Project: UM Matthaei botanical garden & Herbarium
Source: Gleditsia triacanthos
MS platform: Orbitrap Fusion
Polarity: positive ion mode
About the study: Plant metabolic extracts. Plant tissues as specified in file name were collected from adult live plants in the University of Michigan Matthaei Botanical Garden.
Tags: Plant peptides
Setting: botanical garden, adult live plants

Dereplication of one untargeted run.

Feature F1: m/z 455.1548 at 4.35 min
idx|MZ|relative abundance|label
1|311.112|23|C15H19O7+
2|293.102|100|C15H17O6+
3|277.177|5|
4|275.091|50|C15H15O5+
5|265.108|3|
6|251.091|24|C13H15O5+
7|249.075|7|C13H13O5+
8|247.096|14|C14H15O4+
9|236.068|4|
10|235.097|3|
11|223.096|8|C12H15O4+
12|221.081|13|C12H13O4+
13|209.080|4|C11H13O4+
14|206.057|2|
15|197.081|6|C10H13O4+
16|187.060|6|C8H11O5+
17|169.050|10|C8H9O4+
18|145.050|16|C6H9O4+
19|127.039|19|C6H7O3+
20|109.029|6|C6H5O2+
21|103.039|12|C4H7O3+
22|85.029|7|C4H5O2+
ID: Ion formula C21H27O11+; adduct and structure open. Estimated probability 0.99.

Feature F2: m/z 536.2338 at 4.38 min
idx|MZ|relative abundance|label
1|311.113|10|C15H19O7+
2|303.232|9|C20H31O2+
3|300.057|6|C8H14NO11+
4|299.061|9|C9H15O11+
5|293.101|23|C15H17O6+
6|275.092|10|C15H15O5+
7|271.079|9|
8|254.013|6|
9|251.092|22|C13H15O5+
10|247.082|11|C10H15O7+
11|227.091|17|C11H15O5+
12|209.080|10|
13|185.081|100|C9H13O4+
14|174.214|6|
15|163.060|16|C6H11O5+
16|145.049|37|C6H9O4+
17|127.039|25|C6H7O3+
18|109.029|6|C6H5O2+
19|104.883|6|
20|103.039|25|C4H7O3+
21|85.029|18|C4H5O2+
ID: Likely formula C23H34O13 ([M+NH4]+, ion C23H38NO13+). Estimated probability 0.99.

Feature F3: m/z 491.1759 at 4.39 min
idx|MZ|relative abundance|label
1|429.166|20|
2|334.062|12|
3|311.111|7|
4|293.103|26|C15H17O6+
5|287.054|12|
6|275.091|26|
7|257.045|7|C14H9O5+
8|251.091|31|C13H15O5+
9|244.154|4|
10|236.069|6|
11|227.092|19|C11H15O5+
12|223.097|6|C12H15O4+
13|209.081|17|C11H13O4+
14|187.060|6|C8H11O5+
15|185.081|100|C9H13O4+
16|169.050|6|C8H9O4+
17|167.070|5|C9H11O3+
18|163.060|13|C6H11O5+
19|153.054|8|C8H9O3+
20|145.050|65|C6H9O4+
21|127.039|51|C6H7O3+
22|121.102|8|C9H13+
23|109.029|13|C6H5O2+
24|103.039|47|C4H7O3+
25|97.029|13|C5H5O2+
26|85.029|44|C4H5O2+
27|78.968|4|
ID: Likely formula C21H30O13 ([M+H]+, ion C21H31O13+). Likely class: Saccharolipids. Estimated probability 0.97.
Possible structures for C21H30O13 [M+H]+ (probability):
  COc1cc(OC2OC(COC(=O)CC(C)(O)CC(=O)O)C(O)C(O)C2O)cc(OC)c1OC (in silico) (0.21)
  something else (0.79)

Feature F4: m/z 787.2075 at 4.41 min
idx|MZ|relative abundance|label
1|769.199|5|C37H37O18+
2|751.194|4|
3|733.174|2|
4|721.180|3|
5|691.159|4|
6|667.160|3|
7|637.157|11|C32H29O14+
8|431.097|5|C21H19O10+
9|413.086|8|C21H17O9+
10|395.076|12|C21H15O8+
11|383.075|5|C20H15O8+
12|377.064|2|
13|365.067|2|
14|353.066|13|C19H13O7+
15|339.108|4|C16H19O8+
16|329.066|17|C17H13O7+
17|321.096|8|
18|311.057|2|
19|299.055|13|C16H11O6+
20|177.055|100|C10H9O3+
21|145.028|3|
ID: [M+H]+ of C37H38O19: COc1cc(C=CC(=O)OCC2OC(OC3C(c4c(O)cc5oc(-c6ccc(O)c(O)c6)cc(=O)c5c4O)OC(CO)C(O)C3O)C(O)C(O)C2O)ccc1O, or an isomer much like it. Estimated probability 0.96.
Possible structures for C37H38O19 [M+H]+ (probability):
  COc1cc(C=CC(=O)OCC2OC(OC3C(c4c(O)cc5oc(-c6ccc(O)c(O)c6)cc(=O)c5c4O)OC(CO)C(O)C3O)C(O)C(O)C2O)ccc1O (0.19)
  7-O-(6-feruoylglucosyl)isoorientin, COc1cc(C=CC(=O)OCC2OC(Oc3cc4oc(-c5ccc(O)c(O)c5)cc(=O)c4c(O)c3C3OC(CO)C(O)C(O)C3O)C(O)C(O)C2O)ccc1O (0.08)
  something else (0.73)

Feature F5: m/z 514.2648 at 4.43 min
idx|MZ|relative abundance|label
1|325.141|8|
2|317.175|100|C19H25O4+
3|299.164|30|
4|289.180|5|C18H25O3+
5|281.153|11|C19H21O2+
6|275.164|8|C17H23O3+
7|273.150|7|C17H21O3+
8|271.170|9|C18H23O2+
9|257.153|12|C17H21O2+
10|253.158|6|C18H21O+
11|245.153|15|C16H21O2+
12|239.143|9|C17H19O+
13|238.156|7|
14|221.153|49|C14H21O2+
15|220.146|14|C14H20O2+•
16|219.138|17|C14H19O2+
17|203.143|49|C14H19O+
18|201.127|20|C14H17O+
19|187.111|12|C13H15O+
20|185.132|28|C14H17+
21|177.127|7|C12H17O+
22|175.148|15|C13H19+
23|173.132|9|C13H17+
24|161.096|13|C11H13O+
25|159.116|7|C12H15+
26|147.080|9|C10H11O+
27|97.029|24|C5H5O2+
28|91.055|5|C7H7+
ID: Likely formula C25H36O10 ([M+NH4]+, ion C25H40NO10+). Estimated probability 0.98.

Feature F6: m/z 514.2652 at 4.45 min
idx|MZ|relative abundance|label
1|317.175|100|C19H25O4+
2|299.164|32|
3|289.181|5|C18H25O3+
4|281.153|10|C19H21O2+
5|275.164|8|C17H23O3+
6|273.148|8|C17H21O3+
7|271.169|12|C18H23O2+
8|257.154|11|C17H21O2+
9|253.159|10|C18H21O+
10|245.153|14|C16H21O2+
11|239.143|6|C17H19O+
12|238.156|7|
13|221.153|46|C14H21O2+
14|220.146|13|C14H20O2+•
15|219.138|16|C14H19O2+
16|211.148|5|C16H19+
17|203.143|48|C14H19O+
18|201.127|20|C14H17O+
19|187.112|12|C13H15O+
20|185.132|27|C14H17+
21|177.127|8|C12H17O+
22|175.148|15|C13H19+
23|173.133|10|C13H17+
24|161.096|11|C11H13O+
25|159.117|8|C12H15+
26|149.132|6|C11H17+
27|147.080|11|C10H11O+
28|97.029|28|C5H5O2+
ID: Likely formula C25H36O10 ([M+NH4]+, ion C25H40NO10+). Estimated probability 0.98.

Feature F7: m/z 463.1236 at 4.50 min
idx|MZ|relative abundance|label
1|463.122|8|precursor
2|445.113|17|C22H21O10+
3|427.102|39|C22H19O9+
4|409.091|38|C22H17O8+
5|397.092|31|C21H17O8+
6|391.081|14|C22H15O7+
7|381.096|7|C21H17O7+
8|379.081|12|C21H15O7+
9|367.081|69|C20H15O7+
10|353.102|12|C20H17O6+
11|343.081|94|C18H15O7+
12|341.067|2|
13|339.087|5|C19H15O6+
14|325.071|5|C18H13O6+
15|313.070|100|C17H13O6+
16|301.071|13|C16H13O6+
ID: Ion formula C22H23O11+; adduct and structure open. Estimated probability 1.00.

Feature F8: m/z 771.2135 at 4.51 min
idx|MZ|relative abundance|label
1|753.196|6|
2|746.309|6|
3|735.188|7|
4|705.189|7|
5|675.166|7|
6|651.170|9|C33H31O14+
7|621.159|14|C32H29O13+
8|602.474|4|
9|433.113|27|C21H21O10+
10|415.105|20|C21H19O9+
11|397.090|33|
12|379.081|39|C21H15O7+
13|367.079|25|
14|361.071|9|C21H13O6+
15|355.229|4|C23H31O3+
16|349.069|9|
17|339.106|6|
18|337.070|58|C19H13O6+
19|336.911|6|
20|321.097|16|C16H17O7+
21|313.070|60|C17H13O6+
22|301.071|28|C16H13O6+
23|283.060|58|C16H11O5+
24|271.059|18|
25|258.227|4|
26|217.927|4|
27|207.065|26|C11H11O4+
28|177.054|100|C10H9O3+
ID: Ion formula C37H39O18+; adduct and structure open. Estimated probability 1.00.
